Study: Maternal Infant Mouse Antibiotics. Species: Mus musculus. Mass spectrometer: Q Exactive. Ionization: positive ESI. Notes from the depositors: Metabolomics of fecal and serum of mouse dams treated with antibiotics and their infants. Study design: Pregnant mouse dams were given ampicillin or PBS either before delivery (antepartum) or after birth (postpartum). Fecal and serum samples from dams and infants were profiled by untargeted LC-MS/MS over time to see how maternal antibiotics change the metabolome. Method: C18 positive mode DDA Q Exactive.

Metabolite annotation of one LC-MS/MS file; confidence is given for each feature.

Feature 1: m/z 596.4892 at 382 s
strong (>30%): 57.070 [C4H9+] 67.055 [C5H7+] 71.086 [C5H11+] 93.070 [C7H9+] 95.086 [C7H11+] 246.149 [C15H20NO2+] 292.155 [C16H22NO4+] 299.222 [C17H31O4+] 409.332 [C25H45O4+]
medium (5-30%): 81.070 [C6H9+] 107.086 [C8H11+] 135.117 [C10H15+] 179.034 [C9H7O4+] 228.139 [C15H18NO+] 230.118 [C14H16NO2+] 274.144 [C16H20NO3+] 366.228 381.300 [C23H41O4+]
Annotation: Ion formula C35H66NO6+; adduct and structure open. Class: Glycerolipids. Estimated probability 0.91.

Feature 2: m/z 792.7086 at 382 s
strong (>30%): 57.070 [C4H9+] 67.055 [C5H7+] 69.070 [C5H9+] 71.086 [C5H11+] 81.070 [C6H9+] 83.086 [C6H11+] 85.101 [C6H13+] 95.086 [C7H11+] 109.101 [C8H13+] 184.074
medium (5-30%): 55.055 [C4H7+] 79.055 [C6H7+] 93.070 [C7H9+] 97.101 [C7H13+] 121.101 [C9H13+] 123.117 [C9H15+] 495.442 [C31H59O4+] 519.440 [C33H59O4+]
Annotation: [M+NH4]+ of TG 46:2, C49H90O6 (rule-based lipid annotation).

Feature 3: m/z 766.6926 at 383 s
strong (>30%): 57.070 [C4H9+] 67.055 [C5H7+] 69.070 [C5H9+] 71.086 [C5H11+] 81.070 [C6H9+] 83.086 [C6H11+] 85.101 [C6H13+] 95.086 [C7H11+] 109.101 [C8H13+] 184.073 467.410 [C29H55O4+]
medium (5-30%): 55.055 [C4H7+] 93.070 [C7H9+] 97.101 [C7H13+] 121.101 [C9H13+] 123.117 [C9H15+] 468.413 493.426 [C31H57O4+]
Annotation: Level 3: TG 44:1 | C47H88O6 | [M+NH4]+.

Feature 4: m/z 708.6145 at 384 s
strong (>30%): 57.070 [C4H9+] 67.055 [C5H7+] 71.086 [C5H11+] 81.070 [C6H9+] 85.101 [C6H13+] 95.086 [C7H11+] 109.101 [C8H13+] 184.074 411.347 [C25H47O4+]
medium (5-30%): 69.070 [C5H9+] 83.086 [C6H11+] 93.070 [C7H9+] 123.117 [C9H15+] 135.117 [C10H15+] 155.143 [C10H19O+] 409.332 [C25H45O4+] 412.351 491.410 [C31H55O4+]
Annotation: triacylglycerol; TG 40:2; C43H78O6; [M+NH4]+. Sum composition; the individual chains are not resolved.

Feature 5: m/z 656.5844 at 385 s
strong (>30%): 57.070 [C4H9+] 71.086 [C5H11+] 81.070 [C6H9+] 85.101 [C6H13+] 95.086 [C7H11+] 109.101 [C8H13+] 259.170 [C17H23O2+] 267.123 323.186 383.316 [C23H43O4+] 411.348 [C25H47O4+] 439.379 [C27H51O4+] 467.410 [C29H55O4+]
medium (5-30%): 67.055 [C5H7+] 69.070 [C5H9+] 155.143 [C10H19O+] 163.112 [C11H15O+] 260.173
Annotation: triacylglycerol; TG 36:0; C39H74O6; [M+NH4]+. Sum composition; the individual chains are not resolved.

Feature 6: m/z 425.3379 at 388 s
strong (>30%): 194.118 [C11H16NO2+] 222.113 [C12H16NO3+] 240.123 [C12H18NO4+]
medium (5-30%): 57.070 [C4H9+] 71.086 [C5H11+] 121.101 [C9H13+] 134.097 [C9H12N+] 148.112 [C10H14N+] 149.096 [C10H13O+] 166.123 [C10H16NO+] 167.107 [C10H15O2+] 176.107 [C11H14NO+] 195.121 212.128 [C11H18NO3+] 223.116 241.127 278.175
weak (<5%): 89.060
Annotation: C24H45N2O4+; most likely C24H41NO4 as [M+NH4]+. No structure assigned. Estimated probability 0.94.

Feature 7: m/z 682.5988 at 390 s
strong (>30%): 57.070 [C4H9+] 67.055 [C5H7+] 69.070 [C5H9+] 71.086 [C5H11+] 81.070 [C6H9+] 83.086 [C6H11+] 85.101 [C6H13+] 95.086 [C7H11+] 109.101 [C8H13+] 383.316 [C23H43O4+] 409.332 [C25H45O4+]
medium (5-30%): 93.070 [C7H9+] 97.101 [C7H13+] 135.117 [C10H15+] 411.348 [C25H47O4+] 437.363 [C27H49O4+] 465.394 [C29H53O4+] 493.426 [C31H57O4+]
Annotation: [M+NH4]+ of TG 38:1, C41H76O6 (rule-based lipid annotation). Only the total of carbons and double bonds is known.

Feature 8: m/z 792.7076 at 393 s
strong (>30%): 57.070 [C4H9+] 67.055 [C5H7+] 71.086 [C5H11+] 81.070 [C6H9+] 83.086 [C6H11+] 85.101 [C6H13+] 95.086 [C7H11+] 109.101 [C8H13+] 184.074
medium (5-30%): 55.055 [C4H7+] 69.070 [C5H9+] 79.055 [C6H7+] 93.070 [C7H9+] 97.101 [C7H13+] 121.101 [C9H13+] 123.117 [C9H15+] 495.441 [C31H59O4+] 519.441 [C33H59O4+]
Annotation: triacylglycerol; TG 46:2; C49H90O6; [M+NH4]+. Only the total of carbons and double bonds is known.

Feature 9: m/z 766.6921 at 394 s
strong (>30%): 57.070 [C4H9+] 67.055 [C5H7+] 69.070 [C5H9+] 71.086 [C5H11+] 81.070 [C6H9+] 83.086 [C6H11+] 85.101 [C6H13+] 95.086 [C7H11+] 109.101 [C8H13+] 467.410 [C29H55O4+]
medium (5-30%): 55.055 [C4H7+] 93.070 [C7H9+] 97.101 [C7H13+] 121.101 [C9H13+] 123.117 [C9H15+] 135.117 [C10H15+] 184.074 468.414
Annotation: triacylglycerol; TG 44:1; C47H88O6; [M+NH4]+. Sum composition; the individual chains are not resolved.

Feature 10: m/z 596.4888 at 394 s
strong (>30%): 57.070 [C4H9+] 67.055 [C5H7+] 71.086 [C5H11+] 81.070 [C6H9+] 93.070 [C7H9+] 95.086 [C7H11+] 107.086 [C8H11+] 135.117 [C10H15+] 230.118 [C14H16NO2+] 246.149 [C15H20NO2+] 292.155 [C16H22NO4+] 299.222 [C17H31O4+] 409.332 [C25H45O4+]
medium (5-30%): 109.101 [C8H13+] 228.139 [C15H18NO+] 274.144 [C16H20NO3+] 366.228 381.300 [C23H41O4+]
Annotation: Ion formula C35H66NO6+; adduct and structure open. Class: Glycerolipids. Estimated probability 0.98.

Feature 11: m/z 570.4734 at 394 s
strong (>30%): 57.070 [C4H9+] 67.055 [C5H7+] 71.086 [C5H11+] 81.070 [C6H9+] 85.101 [C6H13+] 93.070 [C7H9+] 95.086 [C7H11+] 107.086 [C8H11+] 109.101 [C8H13+] 135.117 [C10H15+] 155.143 [C10H19O+] 353.269 [C21H37O4+] 381.300 [C23H41O4+] 383.316 [C23H43O4+] 409.332 [C25H45O4+]
medium (5-30%): 79.054 [C6H7+] 127.112 [C8H15O+] 382.304
Annotation: Lipid: TG 30:1 (C33H60O6, [M+NH4]+).

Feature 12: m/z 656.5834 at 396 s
strong (>30%): 57.070 [C4H9+] 71.086 [C5H11+] 81.070 [C6H9+] 85.101 [C6H13+] 95.086 [C7H11+] 109.101 [C8H13+] 383.316 [C23H43O4+] 411.347 [C25H47O4+] 439.379 [C27H51O4+] 467.410 [C29H55O4+]
medium (5-30%): 67.055 [C5H7+] 69.070 [C5H9+] 83.086 [C6H11+] 97.101 [C7H13+] 123.117 [C9H15+] 155.143 [C10H19O+] 412.351 440.382
Annotation: triacylglycerol; TG 36:0; C39H74O6; [M+NH4]+. Sum composition; the individual chains are not resolved.

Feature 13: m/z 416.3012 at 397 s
strong (>30%): 153.055 [C8H9O3+] 171.065 [C8H11O4+]
medium (5-30%): 57.070 [C4H9+] 71.086 [C5H11+] 79.054 [C6H7+] 81.070 [C6H9+] 97.029 [C5H5O2+] 97.065 [C6H9O+] 125.060 [C7H9O2+] 172.069 227.128 [C12H19O4+]
weak (<5%): 119.086 154.058 211.116
Annotation: Ion formula C22H42NO6+; adduct and structure open. Class: Carboxylic acids and derivatives. Estimated probability 0.94.

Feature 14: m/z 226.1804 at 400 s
strong (>30%): 67.055 81.070 [C6H9+] 83.086 [C6H11+] 93.070 [C7H9+] 95.086 [C7H11+] 107.086 [C8H11+] 109.101 [C8H13+] 131.086 [C10H11+] 173.133 [C13H17+] 175.148
medium (5-30%): 69.070 79.054 [C6H7+] 97.101 [C7H13+] 121.101 [C9H13+] 147.117 [C11H15+] 149.133 [C11H17+] 163.148 [C12H19+] 226.180 [C13H24NO2+ precursor]
Annotation: Level 3: related to the [M+H-H2O]+ ion of Brassylic acid, O=C(O)CCCCCCCCCCCC(=O)O, with +HN -O (-0.9840 Da). Ion formula C13H24NO2+. Treat the relationship as a lead only.

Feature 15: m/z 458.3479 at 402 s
strong (>30%): 109.065 [C7H9O+] 181.050 [C9H9O4+]
medium (5-30%): 57.070 [C4H9+] 71.086 [C5H11+] 137.060 [C8H9O2+] 153.055 [C8H9O3+] 182.053 199.060 [C9H11O5+]
weak (<5%): 79.054 81.070 [C6H9+] 110.068 155.070
Annotation: Ion formula C25H48NO6+; adduct and structure open. Estimated probability 0.94.

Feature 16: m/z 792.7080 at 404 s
strong (>30%): 57.070 [C4H9+] 67.055 [C5H7+] 71.086 [C5H11+] 81.070 [C6H9+] 83.086 [C6H11+] 85.101 [C6H13+] 95.086 [C7H11+] 109.101 [C8H13+]
medium (5-30%): 55.055 [C4H7+] 69.070 [C5H9+] 79.054 [C6H7+] 93.070 [C7H9+] 97.101 [C7H13+] 121.101 [C9H13+] 123.117 [C9H15+] 184.074 495.441 [C31H59O4+] 519.441 [C33H59O4+]
Annotation: Level 3: TG 46:2 | C49H90O6 | [M+NH4]+.

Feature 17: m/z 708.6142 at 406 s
strong (>30%): 57.070 [C4H9+] 67.055 [C5H7+] 71.086 [C5H11+] 81.070 [C6H9+] 85.101 [C6H13+] 95.086 [C7H11+] 109.101 [C8H13+] 184.073 411.347 [C25H47O4+]
medium (5-30%): 69.070 [C5H9+] 83.086 [C6H11+] 93.070 [C7H9+] 97.101 [C7H13+] 123.117 [C9H15+] 135.117 [C10H15+] 155.143 [C10H19O+] 412.351 491.410 [C31H55O4+]
Annotation: Level 3: TG 40:2 | C43H78O6 | [M+NH4]+. Only the total of carbons and double bonds is known.

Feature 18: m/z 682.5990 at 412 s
strong (>30%): 57.070 [C4H9+] 67.055 [C5H7+] 69.070 [C5H9+] 71.086 [C5H11+] 81.070 [C6H9+] 83.086 [C6H11+] 85.101 [C6H13+] 95.086 [C7H11+] 109.101 [C8H13+] 239.055 383.316 [C23H43O4+] 409.332 [C25H45O4+] 493.426 [C31H57O4+]
medium (5-30%): 135.117 [C10H15+] 149.060 [C9H9O2+] 221.045 411.347 [C25H47O4+] 465.395 [C29H53O4+]
Annotation: triacylglycerol; TG 38:1; C41H76O6; [M+NH4]+.

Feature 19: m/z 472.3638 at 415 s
strong (>30%): 153.055 [C8H9O3+] 171.065 [C8H11O4+]
medium (5-30%): 154.058 283.191 [C16H27O4+]
weak (<5%): 57.070 [C4H9+] 71.086 [C5H11+] 125.060 [C7H9O2+] 172.069
Annotation: C26H50NO6+; most likely C26H46O6 as [M+NH4]+. No structure assigned. Estimated probability 0.93.

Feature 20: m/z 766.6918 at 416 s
strong (>30%): 57.070 [C4H9+] 67.055 [C5H7+] 69.070 [C5H9+] 71.086 [C5H11+] 81.070 [C6H9+] 83.086 [C6H11+] 85.101 [C6H13+] 95.086 [C7H11+] 109.101 [C8H13+] 467.410 [C29H55O4+]
medium (5-30%): 55.055 [C4H7+] 93.070 [C7H9+] 97.101 [C7H13+] 121.101 [C9H13+] 123.117 [C9H15+] 278.139 468.413 493.425 [C31H57O4+]
Annotation: Ion formula C47H92NO6+; adduct and structure open. Class: Glycerolipids. Estimated probability 0.98.

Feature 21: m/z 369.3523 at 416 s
strong (>30%): 81.070 [C6H9+] 95.086 [C7H11+] 107.086 [C8H11+] 109.101 [C8H13+] 123.117 [C9H15+] 135.117 [C10H15+] 147.117 [C11H15+] 161.133 [C12H17+] 369.352 [C27H45+ precursor]
medium (5-30%): 57.070 [C4H9+] 69.070 [C5H9+] 71.086 [C5H11+] 83.086 [C6H11+] 105.070 [C8H9+] 121.101 [C9H13+] 133.101 [C10H13+] 149.133 [C11H17+] 175.148 [C13H19+]
Annotation: Ion formula C27H45+; adduct and structure open. Class: Steroids and steroid derivatives. Estimated probability 1.00.

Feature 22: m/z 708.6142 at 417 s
strong (>30%): 57.070 [C4H9+] 67.055 [C5H7+] 71.086 [C5H11+] 81.070 [C6H9+] 85.101 [C6H13+] 95.086 [C7H11+] 109.101 [C8H13+] 411.347 [C25H47O4+]
medium (5-30%): 55.055 [C4H7+] 69.070 [C5H9+] 79.054 [C6H7+] 83.086 [C6H11+] 93.070 [C7H9+] 97.101 [C7H13+] 123.117 [C9H15+] 155.143 [C10H19O+] 412.350 491.410 [C31H55O4+]
Annotation: Level 3: TG 40:2 | C43H78O6 | [M+NH4]+. Sum composition; the individual chains are not resolved.

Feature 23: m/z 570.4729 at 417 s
strong (>30%): 57.070 [C4H9+] 71.086 [C5H11+] 81.070 [C6H9+] 89.060 95.086 [C7H11+] 149.060 [C9H9O2+] 155.143 [C10H19O+] 205.086 [C12H13O3+] 221.045 239.055 251.092 269.103 271.191 [C15H27O4+] 299.222 [C17H31O4+] 381.300 [C23H41O4+]
medium (5-30%): 71.049 [C4H7O+] 233.081 353.269 [C21H37O4+]
Annotation: triacylglycerol; TG 30:1; C33H60O6; [M+NH4]+. Only the total of carbons and double bonds is known.

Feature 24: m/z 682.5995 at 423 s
strong (>30%): 57.070 [C4H9+] 67.055 [C5H7+] 69.070 [C5H9+] 71.086 [C5H11+] 81.070 [C6H9+] 83.086 [C6H11+] 85.101 [C6H13+] 95.086 [C7H11+] 109.101 [C8H13+] 149.060 [C9H9O2+] 221.045 239.055 383.316 [C23H43O4+]
medium (5-30%): 93.070 [C7H9+] 97.101 [C7H13+] 135.117 [C10H15+] 409.331 [C25H45O4+] 465.395 [C29H53O4+]
Annotation: triacylglycerol; TG 38:1; C41H76O6; [M+NH4]+. Only the total of carbons and double bonds is known.

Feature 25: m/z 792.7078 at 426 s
strong (>30%): 57.070 [C4H9+] 67.055 [C5H7+] 71.086 [C5H11+] 81.070 [C6H9+] 83.086 [C6H11+] 85.101 [C6H13+] 95.086 [C7H11+] 109.101 [C8H13+] 495.441 [C31H59O4+]
medium (5-30%): 55.055 [C4H7+] 69.070 [C5H9+] 79.055 [C6H7+] 93.070 [C7H9+] 97.101 [C7H13+] 121.101 [C9H13+] 123.117 [C9H15+] 493.426 [C31H57O4+] 519.442 [C33H59O4+]
Annotation: [M+NH4]+ of TG 46:2, C49H90O6 (rule-based lipid annotation).

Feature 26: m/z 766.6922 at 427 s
strong (>30%): 57.070 [C4H9+] 67.055 [C5H7+] 69.070 [C5H9+] 71.086 [C5H11+] 81.070 [C6H9+] 83.086 [C6H11+] 85.101 [C6H13+] 95.086 [C7H11+] 109.101 [C8H13+] 467.410 [C29H55O4+]
medium (5-30%): 55.055 [C4H7+] 93.070 [C7H9+] 97.101 [C7H13+] 121.101 [C9H13+] 135.117 [C10H15+] 374.161 468.412 493.427 [C31H57O4+]
Annotation: triacylglycerol; TG 44:1; C47H88O6; [M+NH4]+. Only the total of carbons and double bonds is known.

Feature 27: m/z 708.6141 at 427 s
strong (>30%): 57.070 [C4H9+] 67.055 [C5H7+] 71.086 [C5H11+] 81.070 [C6H9+] 85.101 [C6H13+] 95.086 [C7H11+] 109.101 [C8H13+] 411.347 [C25H47O4+]
medium (5-30%): 69.070 [C5H9+] 83.086 [C6H11+] 93.070 [C7H9+] 97.101 [C7H13+] 123.117 [C9H15+] 135.117 [C10H15+] 155.143 [C10H19O+] 412.351 491.410 [C31H55O4+] 519.441 [C33H59O4+]
Annotation: [M+NH4]+ of TG 40:2, C43H78O6 (rule-based lipid annotation). Sum composition; the individual chains are not resolved.

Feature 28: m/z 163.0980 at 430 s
strong (>30%): 54.034 [C3H4N+] 81.045 [C4H5N2+] 82.053 122.071 [C6H8N3+] 123.079 [C6H9N3+•] 163.098 [C8H11N4+ precursor]
medium (5-30%): 83.024 95.061 [C5H7N2+] 98.071 [C4H8N3+] 105.034 121.064 [C6H7N3+•] 124.083 124.087 [C6H10N3+] 136.087 [C7H10N3+] 140.082
weak (<5%): 83.056 83.061 124.051
Annotation: Ion formula C8H11N4+; adduct and structure open. Estimated probability 1.00.

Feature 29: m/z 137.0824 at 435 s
strong (>30%): 55.030 [C2H3N2+] 56.050 [C3H6N+] 96.056 [C4H6N3+] 137.082 [C6H9N4+ precursor]
medium (5-30%): 55.042 68.050 [C4H6N+] 69.045 [C3H5N2+] 81.045 [C4H5N2+] 83.061 [C4H7N2+] 95.061 [C5H7N2+] 97.040 97.076 [C5H9N2+] 98.048 98.071 [C4H8N3+] 109.076 110.071 [C5H8N3+] 121.076 122.071
Annotation: Ion formula C6H9N4+; adduct and structure open. Estimated probability 0.96.
